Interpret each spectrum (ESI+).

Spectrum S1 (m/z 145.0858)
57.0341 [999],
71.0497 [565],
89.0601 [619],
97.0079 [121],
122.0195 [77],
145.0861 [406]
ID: Ion formula C7H13O3+; adduct and structure open. RT = 37 s.
Annotated peaks: 57.0341 C3H5O+ loss of C4H8O2; 71.0497 C4H7O+ loss of C3H6O2; 89.0601 C4H9O2+ loss of C3H4O; 145.0861 C7H13O3+ (precursor)
Possible structures (probability): 1-butyrylglycerol, CCCC(=O)OCC(O)CO as [M+H-H2O]+, p=30%; [(2R)-oxiran-2-yl]methyl butanoate, CCCC(=O)OCC1CO1 as [M+H]+, p=4%; other, p=66%

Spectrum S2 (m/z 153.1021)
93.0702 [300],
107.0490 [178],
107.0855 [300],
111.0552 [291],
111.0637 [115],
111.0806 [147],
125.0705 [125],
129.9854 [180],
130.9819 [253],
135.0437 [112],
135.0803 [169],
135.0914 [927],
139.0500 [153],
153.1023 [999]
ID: Ion formula C8H13N2O+; adduct and structure open. RT = 52 s.
Annotated peaks: 93.0702 C7H9+ loss of CH4N2O; 107.0490 C7H7O+ loss of CH6N2; 111.0552 C5H7N2O+ loss of C3H6; 111.0806 C7H11O+ loss of CH2N2; 125.0705 C6H9N2O+ loss of C2H4; 135.0914 C8H11N2+ loss of H2O; 153.1023 C8H13N2O+ (precursor)

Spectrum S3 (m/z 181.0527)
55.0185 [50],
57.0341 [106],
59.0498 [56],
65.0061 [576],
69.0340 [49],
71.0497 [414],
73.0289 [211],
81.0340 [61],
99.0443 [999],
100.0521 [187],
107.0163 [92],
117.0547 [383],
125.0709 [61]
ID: Likely formula C6H12O4S ([M+H]+, ion C6H13O4S+). RT = 19 s.
Annotated peaks: 55.0185 C3H3O+; 57.0341 C3H5O+; 59.0498 C3H7O+; 65.0061 CH5OS+; 69.0340 C4H5O+; 71.0497 C4H7O+; 73.0289 C3H5O2+; 81.0340 C5H5O+; 99.0443 C5H7O2+ loss of CH6O2S; 107.0163 C3H7O2S+ loss of C3H6O2; 117.0547 C5H9O3+ loss of CH4OS

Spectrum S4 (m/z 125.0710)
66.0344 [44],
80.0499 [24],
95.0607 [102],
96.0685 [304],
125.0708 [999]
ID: Ion formula C6H9N2O+; adduct and structure open. RT = 24 s.
Annotated peaks: 66.0344 C4H4N+ loss of C2H5NO; 80.0499 C5H6N+ loss of CH3NO; 95.0607 C5H7N2+ loss of CH2O; 125.0708 C6H9N2O+ (precursor)

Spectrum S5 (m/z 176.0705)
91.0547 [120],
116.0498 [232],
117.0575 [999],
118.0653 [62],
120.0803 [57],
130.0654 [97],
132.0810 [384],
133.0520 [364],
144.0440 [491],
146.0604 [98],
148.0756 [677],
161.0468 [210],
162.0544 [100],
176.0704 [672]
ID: Likely formula C10H9NO2 ([M+H]+, ion C10H10NO2+). RT = 51 s.
Annotated peaks: 91.0547 C7H7+ loss of C3H3NO2; 116.0498 C8H6N+ loss of C2H4O2; 117.0575 C8H7N+•; 118.0653 C8H8N+ loss of C2H2O2; 120.0803 C8H10N+ loss of C2O2; 130.0654 C9H8N+ loss of CH2O2; 132.0810 C9H10N+ loss of CO2; 133.0520 C8H7NO+•; 144.0440 C9H6NO+ loss of CH4O; 146.0604 C9H8NO+ loss of CH2O; 148.0756 C9H10NO+ loss of CO; 161.0468 C9H7NO2+•; 162.0544 C9H8NO2+ loss of CH2; 176.0704 C10H10NO2+ (precursor)
Possible structures for C10H9NO2 [M+H]+ (probability): Methyl indole-3-carboxylate, COC(=O)c1c[nH]c2ccccc12, p=12%; other, p=88%

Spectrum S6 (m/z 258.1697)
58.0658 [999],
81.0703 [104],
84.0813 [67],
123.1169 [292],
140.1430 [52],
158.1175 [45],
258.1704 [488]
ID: Likely formula C13H23NO4 ([M+H]+, ion C13H24NO4+). RT = 25 s.
Annotated peaks: 58.0658 C3H8N+; 81.0703 C6H9+; 84.0813 C5H10N+; 123.1169 C9H15+; 140.1430 C9H18N+; 158.1175 C8H16NO2+; 258.1704 C13H24NO4+ (precursor)
Possible structures for C13H23NO4 [M+H]+ (probability): 4-oxo-4-(2,2,6,6-tetramethylpiperidin-4-yl)oxybutanoic acid, CC1(C)CC(OC(=O)CCC(=O)O)CC(C)(C)N1, p=39%; COC(=O)CC(=O)OC1CC(C)(C)NC(C)(C)C1, p=7%; other, p=54%

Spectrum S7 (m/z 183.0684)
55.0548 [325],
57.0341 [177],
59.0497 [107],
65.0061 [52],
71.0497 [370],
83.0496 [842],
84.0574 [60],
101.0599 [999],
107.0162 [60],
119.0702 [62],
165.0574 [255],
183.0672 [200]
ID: Likely formula C6H14O4S ([M+H]+, ion C6H15O4S+). RT = 18 s.
Annotated peaks: 55.0548 C4H7+; 57.0341 C3H5O+; 59.0497 C3H7O+; 65.0061 CH5OS+; 71.0497 C4H7O+; 83.0496 C5H7O+; 101.0599 C5H9O2+ loss of CH6O2S; 107.0162 C3H7O2S+ loss of C3H8O2; 119.0702 C5H11O3+ loss of CH4OS; 165.0574 C6H13O3S+ loss of H2O; 183.0672 C6H15O4S+ (precursor)

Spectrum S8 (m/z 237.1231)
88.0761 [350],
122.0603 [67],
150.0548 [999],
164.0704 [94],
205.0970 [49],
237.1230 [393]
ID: Likely formula C12H16N2O3 ([M+H]+, ion C12H17N2O3+). RT = 30 s.
Annotated peaks: 88.0761 C4H10NO+; 122.0603 C7H8NO+; 150.0548 C8H8NO2+ loss of C4H9NO; 164.0704 C9H10NO2+ loss of C3H7NO; 205.0970 C11H13N2O2+ loss of CH4O; 237.1230 C12H17N2O3+ (precursor)

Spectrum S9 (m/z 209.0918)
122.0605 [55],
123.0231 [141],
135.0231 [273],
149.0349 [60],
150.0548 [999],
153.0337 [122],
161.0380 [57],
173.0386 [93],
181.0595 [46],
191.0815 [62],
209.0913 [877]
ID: Ion formula C10H13N2O3+; adduct and structure open. RT = 27 s.
Annotated peaks: 122.0605 C7H8NO+ loss of C3H5NO2; 149.0349 C7H5N2O2+ loss of C3H8O; 150.0548 C8H8NO2+ loss of C2H5NO; 191.0815 C10H11N2O2+ loss of H2O; 209.0913 C10H13N2O3+ (precursor)

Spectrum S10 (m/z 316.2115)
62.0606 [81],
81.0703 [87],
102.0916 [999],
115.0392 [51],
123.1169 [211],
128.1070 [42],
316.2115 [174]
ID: Likely formula C16H29NO5 ([M+H]+, ion C16H30NO5+). Likely class: Fatty Acyls. RT = 41 s.
Annotated peaks: 62.0606 C2H8NO+; 81.0703 C6H9+; 102.0916 C5H12NO+; 115.0392 C5H7O3+; 123.1169 C9H15+; 128.1070 C7H14NO+; 316.2115 C16H30NO5+ (precursor)
Possible structures for C16H29NO5 [M+H]+ (probability): COC(=O)CCC(=O)OCCN1C(C)(C)CC(O)CC1(C)C, p=11%; CC1(C)CC(OC(=O)CCCC(=O)O)CC(C)(C)N1CCO (in silico), p=3%; COC(=O)CCC(=O)OC1CC(C)(C)N(CCO)C(C)(C)C1 (in silico), p=3%; other, p=83%

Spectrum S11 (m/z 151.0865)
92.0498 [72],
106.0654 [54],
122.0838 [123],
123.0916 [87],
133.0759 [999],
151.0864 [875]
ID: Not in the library, but it fragments like Loroquine (O=C1CCn2ccc(CO)c21) offset by -0.9840 = +HN -O. (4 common, 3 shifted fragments) Ion C8H11N2O+, neutral C8H10N2O. The link is tentative. RT = 25 s.
Annotated peaks: 106.0654 C7H8N+ loss of CH3NO; 122.0838 C7H10N2+•; 123.0916 C7H11N2+ loss of CO; 133.0759 C8H9N2+ loss of H2O; 151.0864 C8H11N2O+ (precursor)

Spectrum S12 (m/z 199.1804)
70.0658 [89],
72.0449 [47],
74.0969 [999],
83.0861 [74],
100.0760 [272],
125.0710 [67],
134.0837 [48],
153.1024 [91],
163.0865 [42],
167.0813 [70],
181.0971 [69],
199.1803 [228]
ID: Likely formula C11H22N2O ([M+H]+, ion C11H23N2O+). Likely class: Organic carbonic acids and derivatives. RT = 23 s.
Annotated peaks: 70.0658 C4H8N+; 72.0449 C3H6NO+; 74.0969 C4H12N+; 83.0861 C6H11+; 100.0760 C5H10NO+ loss of C6H13N; 199.1803 C11H23N2O+ (precursor)
Possible structures for C11H22N2O [M+H]+ (probability): 3-cyclohexyl-1,1-diethylurea, CCN(CC)C(=O)NC1CCCCC1, p=39%; 3-(cyclopentylmethyl)-1,1-diethylurea, CCN(CC)C(=O)NCC1CCCC1, p=3%; other, p=58%

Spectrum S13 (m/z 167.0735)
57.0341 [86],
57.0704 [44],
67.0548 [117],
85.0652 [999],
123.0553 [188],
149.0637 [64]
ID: Likely formula C6H14O3S ([M+H]+, ion C6H15O3S+). RT = 20 s.
Annotated peaks: 57.0341 C3H5O+; 57.0704 C4H9+; 67.0548 C5H7+; 85.0652 C5H9O+ loss of CH6O2S; 149.0637 C6H13O2S+ loss of H2O
Possible structures for C6H14O3S [M+H]+ (probability): C[S+]([O-])CCC(O)CCO (in silico), p=15%; CC(O)C(O)CC[S+](C)[O-] (in silico), p=6%; other, p=79%

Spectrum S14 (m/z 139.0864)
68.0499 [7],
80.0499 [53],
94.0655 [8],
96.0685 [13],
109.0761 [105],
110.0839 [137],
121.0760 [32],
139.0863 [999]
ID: Likely formula C7H10N2O ([M+H]+, ion C7H11N2O+). RT = 27 s.
Annotated peaks: 68.0499 C4H6N+ loss of C3H5NO; 80.0499 C5H6N+ loss of C2H5NO; 94.0655 C6H8N+ loss of CH3NO; 109.0761 C6H9N2+ loss of CH2O; 121.0760 C7H9N2+ loss of H2O; 139.0863 C7H11N2O+ (precursor)

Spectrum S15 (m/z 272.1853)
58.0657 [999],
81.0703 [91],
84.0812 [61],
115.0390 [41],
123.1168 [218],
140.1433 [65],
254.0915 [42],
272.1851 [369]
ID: Likely formula C14H25NO4 ([M+H]+, ion C14H26NO4+). Likely class: Fatty Acyls. RT = 47 s.
Annotated peaks: 58.0657 C3H8N+; 81.0703 C6H9+; 84.0812 C5H10N+; 115.0390 C5H7O3+; 123.1168 C9H15+; 140.1433 C9H18N+; 272.1851 C14H26NO4+ (precursor)
Possible structures for C14H25NO4 [M+H]+ (probability): COC(=O)CCC(=O)OC1CC(C)(C)NC(C)(C)C1, p=25%; CC1(C)CC(OC(=O)CCCC(=O)O)CC(C)(C)N1, p=23%; CC(CC(=O)OC1CC(C)(C)NC(C)(C)C1)C(=O)O, p=4%; other, p=48%

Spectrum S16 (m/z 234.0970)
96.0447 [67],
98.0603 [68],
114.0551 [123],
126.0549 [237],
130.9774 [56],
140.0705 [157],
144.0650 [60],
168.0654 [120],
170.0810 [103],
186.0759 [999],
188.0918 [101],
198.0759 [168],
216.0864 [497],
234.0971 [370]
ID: Ion formula C9H16NO6+; adduct and structure open. RT = 20 s.
Annotated peaks: 96.0447 C5H6NO+; 98.0603 C5H8NO+; 114.0551 C5H8NO2+; 126.0549 C6H8NO2+; 140.0705 C7H10NO2+ loss of C2H6O4; 144.0650 C6H10NO3+ loss of C3H6O3; 168.0654 C8H10NO3+ loss of CH6O3; 170.0810 C8H12NO3+ loss of CH2O2 + H2O; 186.0759 C8H12NO4+ loss of CH4O2; 188.0918 C8H14NO4+ loss of CH2O2; 198.0759 C9H12NO4+ loss of 2 H2O; 216.0864 C9H14NO5+ loss of H2O; 234.0971 C9H16NO6+ (precursor)
Possible structures for C9H17NO7 [M+H-H2O]+ (probability): CC(NC(C=O)C(O)C(O)C(O)CO)C(=O)O, p=27%; other, p=73%

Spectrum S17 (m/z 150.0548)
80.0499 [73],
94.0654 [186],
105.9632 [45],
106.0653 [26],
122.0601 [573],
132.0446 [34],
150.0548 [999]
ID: Ion formula C8H8NO2+; adduct and structure open. RT = 22 s.
Annotated peaks: 80.0499 C5H6N+ loss of C3H2O2; 94.0654 C6H8N+ loss of C2O2; 106.0653 C7H8N+ loss of CO2; 122.0601 C7H8NO+ loss of CO; 132.0446 C8H6NO+ loss of H2O; 150.0548 C8H8NO2+ (precursor)

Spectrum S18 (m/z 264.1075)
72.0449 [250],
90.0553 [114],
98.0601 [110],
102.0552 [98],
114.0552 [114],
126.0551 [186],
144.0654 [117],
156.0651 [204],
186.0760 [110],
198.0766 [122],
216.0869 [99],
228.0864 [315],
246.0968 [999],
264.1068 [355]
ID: Ion formula C10H18NO7+; adduct and structure open. RT = 19 s.
Annotated peaks: 72.0449 C3H6NO+; 90.0553 C3H8NO2+; 98.0601 C5H8NO+; 102.0552 C4H8NO2+; 114.0552 C5H8NO2+; 126.0551 C6H8NO2+; 144.0654 C6H10NO3+; 156.0651 C7H10NO3+; 186.0760 C8H12NO4+ loss of C2H6O3; 198.0766 C9H12NO4+ loss of CH6O3; 216.0869 C9H14NO5+ loss of CH4O2; 228.0864 C10H14NO5+ loss of 2 H2O; 246.0968 C10H16NO6+ loss of H2O; 264.1068 C10H18NO7+ (precursor)

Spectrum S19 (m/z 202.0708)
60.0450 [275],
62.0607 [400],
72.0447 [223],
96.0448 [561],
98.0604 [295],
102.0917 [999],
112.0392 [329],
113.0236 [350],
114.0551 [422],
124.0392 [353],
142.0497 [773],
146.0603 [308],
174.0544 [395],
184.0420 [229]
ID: Ion formula C8H12NO5+; adduct and structure open. RT = 23 s.
Annotated peaks: 60.0450 C2H6NO+; 62.0607 C2H8NO+; 72.0447 C3H6NO+; 96.0448 C5H6NO+; 98.0604 C5H8NO+; 102.0917 C5H12NO+ loss of C3O4; 112.0392 C5H6NO2+ loss of C3H6O3; 113.0236 C5H5O3+ loss of C3H7NO2; 114.0551 C5H8NO2+ loss of C3H4O3; 124.0392 C6H6NO2+ loss of C2H6O3; 142.0497 C6H8NO3+ loss of C2H4O2
Possible structures (probability): CC(=O)NC1C(=O)OC(CO)C(O)C1O as [M+H-H2O]+, p=28%; CC(=O)NC1=CC(O)C(CO)OC1=O as [M+H]+, p=12%; CC(=O)NC1C2OCC(O2)C2OC12O as [M+H]+, p=5%; other, p=55%

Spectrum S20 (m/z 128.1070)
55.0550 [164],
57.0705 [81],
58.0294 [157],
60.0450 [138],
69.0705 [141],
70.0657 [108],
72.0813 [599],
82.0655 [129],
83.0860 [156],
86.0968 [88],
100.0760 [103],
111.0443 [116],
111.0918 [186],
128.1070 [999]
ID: Ion formula C7H14NO+; adduct and structure open. RT = 24 s.
Annotated peaks: 55.0550 C4H7+ loss of C3H7NO; 57.0705 C4H9+ loss of C3H5NO; 58.0294 C2H4NO+ loss of C5H10; 60.0450 C2H6NO+ loss of C5H8; 69.0705 C5H9+ loss of C2H5NO; 70.0657 C4H8N+ loss of C3H6O; 72.0813 C4H10N+ loss of C3H4O; 82.0655 C5H8N+ loss of C2H6O; 83.0860 C6H11+ loss of CH3NO; 86.0968 C5H12N+ loss of C2H2O; 100.0760 C5H10NO+ loss of C2H4; 128.1070 C7H14NO+ (precursor)

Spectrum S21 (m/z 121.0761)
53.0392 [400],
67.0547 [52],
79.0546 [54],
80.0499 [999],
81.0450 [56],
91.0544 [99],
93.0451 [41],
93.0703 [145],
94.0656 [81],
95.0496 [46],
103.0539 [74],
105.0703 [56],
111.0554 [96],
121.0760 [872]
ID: Ion formula C7H9N2+; adduct and structure open. RT = 31 s.
Annotated peaks: 53.0392 C4H5+ loss of C3H4N2; 67.0547 C5H7+ loss of C2H2N2; 79.0546 C6H7+ loss of CH2N2; 80.0499 C5H6N+ loss of C2H3N; 81.0450 C4H5N2+ loss of C3H4; 93.0451 C5H5N2+ loss of C2H4; 94.0656 C6H8N+ loss of HCN; 121.0760 C7H9N2+ (precursor)

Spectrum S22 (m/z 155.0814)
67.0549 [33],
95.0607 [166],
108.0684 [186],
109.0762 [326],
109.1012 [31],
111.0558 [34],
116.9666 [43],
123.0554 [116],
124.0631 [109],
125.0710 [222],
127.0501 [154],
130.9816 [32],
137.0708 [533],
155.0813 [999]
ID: Likely formula C7H10N2O2 ([M+H]+, ion C7H11N2O2+). Likely class: Diazines. RT = 24 s.
Annotated peaks: 67.0549 C5H7+ loss of C2H4N2O2; 95.0607 C5H7N2+ loss of C2H4O2; 108.0684 C6H8N2+•; 109.0762 C6H9N2+ loss of CH2O2; 111.0558 C5H7N2O+ loss of C2H4O; 123.0554 C6H7N2O+ loss of CH4O; 124.0631 C6H8N2O+•; 125.0710 C6H9N2O+ loss of CH2O; 127.0501 C5H7N2O2+ loss of C2H4; 137.0708 C7H9N2O+ loss of H2O; 155.0813 C7H11N2O2+ (precursor)

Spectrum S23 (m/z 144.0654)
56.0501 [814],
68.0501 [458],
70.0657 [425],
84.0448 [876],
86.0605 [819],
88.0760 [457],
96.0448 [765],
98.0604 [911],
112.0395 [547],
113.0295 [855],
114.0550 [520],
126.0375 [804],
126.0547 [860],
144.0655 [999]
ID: Ion formula C6H10NO3+; adduct and structure open. RT = 19 s.
Annotated peaks: 56.0501 C3H6N+ loss of C3H4O3; 68.0501 C4H6N+ loss of C2H4O3; 70.0657 C4H8N+ loss of C2H2O3; 84.0448 C4H6NO+ loss of C2H4O2; 86.0605 C4H8NO+ loss of C2H2O2; 88.0760 C4H10NO+ loss of C2O2; 96.0448 C5H6NO+ loss of CH4O2; 98.0604 C5H8NO+ loss of CH2O2; 112.0395 C5H6NO2+ loss of CH4O; 114.0550 C5H8NO2+ loss of CH2O; 126.0547 C6H8NO2+ loss of H2O; 144.0655 C6H10NO3+ (precursor)

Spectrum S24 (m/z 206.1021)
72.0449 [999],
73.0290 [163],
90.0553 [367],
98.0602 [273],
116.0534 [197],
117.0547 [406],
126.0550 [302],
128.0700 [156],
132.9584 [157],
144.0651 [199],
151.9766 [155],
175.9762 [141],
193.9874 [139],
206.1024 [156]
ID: Ion formula C8H16NO5+; adduct and structure open. RT = 20 s.
Annotated peaks: 72.0449 C3H6NO+; 73.0290 C3H5O2+; 90.0553 C3H8NO2+; 98.0602 C5H8NO+; 117.0547 C5H9O3+ loss of C3H7NO2; 126.0550 C6H8NO2+ loss of C2H8O3; 128.0700 C6H10NO2+ loss of C2H6O3; 144.0651 C6H10NO3+ loss of C2H6O2; 206.1024 C8H16NO5+ (precursor)

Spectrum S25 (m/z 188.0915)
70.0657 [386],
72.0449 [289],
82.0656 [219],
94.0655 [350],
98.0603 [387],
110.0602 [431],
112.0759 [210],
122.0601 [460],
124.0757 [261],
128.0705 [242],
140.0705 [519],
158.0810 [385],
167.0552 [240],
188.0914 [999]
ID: Ion formula C8H14NO4+; adduct and structure open. RT = 18 s.
Annotated peaks: 70.0657 C4H8N+; 72.0449 C3H6NO+; 82.0656 C5H8N+; 94.0655 C6H8N+ loss of C2H6O4; 98.0603 C5H8NO+ loss of C3H6O3; 110.0602 C6H8NO+ loss of C2H6O3; 112.0759 C6H10NO+ loss of C2H4O3; 122.0601 C7H8NO+ loss of CH6O3; 124.0757 C7H10NO+ loss of CH2O2 + H2O; 128.0705 C6H10NO2+ loss of C2H4O2; 140.0705 C7H10NO2+ loss of CH4O2; 158.0810 C7H12NO3+ loss of CH2O; 188.0914 C8H14NO4+ (precursor)

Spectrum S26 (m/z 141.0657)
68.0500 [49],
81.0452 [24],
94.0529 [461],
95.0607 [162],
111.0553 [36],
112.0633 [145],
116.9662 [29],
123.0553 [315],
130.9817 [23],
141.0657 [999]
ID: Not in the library, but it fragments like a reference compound (COCc1c[n+]([O-])c(C)cn1) offset by -14.0157 = -CH2. (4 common, 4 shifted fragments) Likely C6H8N2O2, observed as [M+H]+. Treat the relationship as a lead only. RT = 23 s.
Annotated peaks: 68.0500 C4H6N+ loss of C2H3NO2; 81.0452 C4H5N2+ loss of C2H4O2; 94.0529 C5H6N2+•; 95.0607 C5H7N2+ loss of CH2O2; 111.0553 C5H7N2O+ loss of CH2O; 123.0553 C6H7N2O+ loss of H2O; 141.0657 C6H9N2O2+ (precursor)

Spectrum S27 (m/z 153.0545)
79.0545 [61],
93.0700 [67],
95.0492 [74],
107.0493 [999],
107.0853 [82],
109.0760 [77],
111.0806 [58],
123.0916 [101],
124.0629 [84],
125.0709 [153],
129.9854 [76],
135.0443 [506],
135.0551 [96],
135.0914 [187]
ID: Likely formula C8H8O3 ([M+H]+, ion C8H9O3+). RT = 35 s.
Annotated peaks: 79.0545 C6H7+ loss of C2H2O3; 95.0492 C6H7O+ loss of C2H2O2; 107.0493 C7H7O+ loss of CH2O2; 135.0443 C8H7O2+ loss of H2O
Possible structures for C8H8O3 [M+H]+ (probability): 4-hydroxyphenylacetic acid, O=C(O)Cc1ccc(O)cc1, p=5%; 2-Hydroxyphenylacetic acid, O=C(O)Cc1ccccc1O, p=5%; Phenoxyacetic acid, O=C(O)COc1ccccc1, p=4%; 2,4'-dihydroxyacetophenone, O=C(CO)c1ccc(O)cc1, p=3%; other, p=83%

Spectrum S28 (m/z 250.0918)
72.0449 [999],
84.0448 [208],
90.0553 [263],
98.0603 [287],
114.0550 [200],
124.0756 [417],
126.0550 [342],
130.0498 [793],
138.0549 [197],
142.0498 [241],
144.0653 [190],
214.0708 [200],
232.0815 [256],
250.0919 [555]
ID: Ion formula C9H16NO7+; adduct and structure open. RT = 18 s.
Annotated peaks: 72.0449 C3H6NO+; 84.0448 C4H6NO+; 90.0553 C3H8NO2+; 98.0603 C5H8NO+; 114.0550 C5H8NO2+; 124.0756 C7H10NO+; 126.0550 C6H8NO2+; 130.0498 C5H8NO3+; 138.0549 C7H8NO2+; 142.0498 C6H8NO3+; 144.0653 C6H10NO3+; 214.0708 C9H12NO5+ loss of 2 H2O; 232.0815 C9H14NO6+ loss of H2O; 250.0919 C9H16NO7+ (precursor)

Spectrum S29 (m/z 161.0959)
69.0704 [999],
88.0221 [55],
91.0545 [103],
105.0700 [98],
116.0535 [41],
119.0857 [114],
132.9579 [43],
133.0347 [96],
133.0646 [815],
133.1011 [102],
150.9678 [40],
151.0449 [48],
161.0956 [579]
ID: Ion formula C11H13O+; adduct and structure open. RT = 36 s.
Annotated peaks: 69.0704 C5H9+ loss of C6H4O; 91.0545 C7H7+ loss of C4H6O; 105.0700 C8H9+ loss of C3H4O; 119.0857 C9H11+ loss of C2H2O; 133.0646 C9H9O+ loss of C2H4; 133.1011 C10H13+ loss of CO; 161.0956 C11H13O+ (precursor)

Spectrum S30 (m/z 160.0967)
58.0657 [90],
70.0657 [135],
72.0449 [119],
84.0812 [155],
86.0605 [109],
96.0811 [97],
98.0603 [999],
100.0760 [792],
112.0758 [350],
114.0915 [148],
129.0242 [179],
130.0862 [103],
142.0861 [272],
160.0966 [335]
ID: Ion formula C7H14NO3+; adduct and structure open. RT = 22 s.
Annotated peaks: 58.0657 C3H8N+; 70.0657 C4H8N+ loss of C3H6O3; 72.0449 C3H6NO+ loss of C4H8O2; 84.0812 C5H10N+ loss of C2H4O3; 86.0605 C4H8NO+ loss of C3H6O2; 96.0811 C6H10N+ loss of CH2O2 + H2O; 98.0603 C5H8NO+ loss of C2H6O2; 100.0760 C5H10NO+ loss of C2H4O2; 112.0758 C6H10NO+ loss of CH4O2; 114.0915 C6H12NO+ loss of CH2O2; 130.0862 C6H12NO2+ loss of CH2O; 142.0861 C7H12NO2+ loss of H2O; 160.0966 C7H14NO3+ (precursor)

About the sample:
Species: Streptomyces sp.
Mass spectrometer: Q Exactive HF
Data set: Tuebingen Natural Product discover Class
Tags: Natural compounds, Streptomyces
Accession: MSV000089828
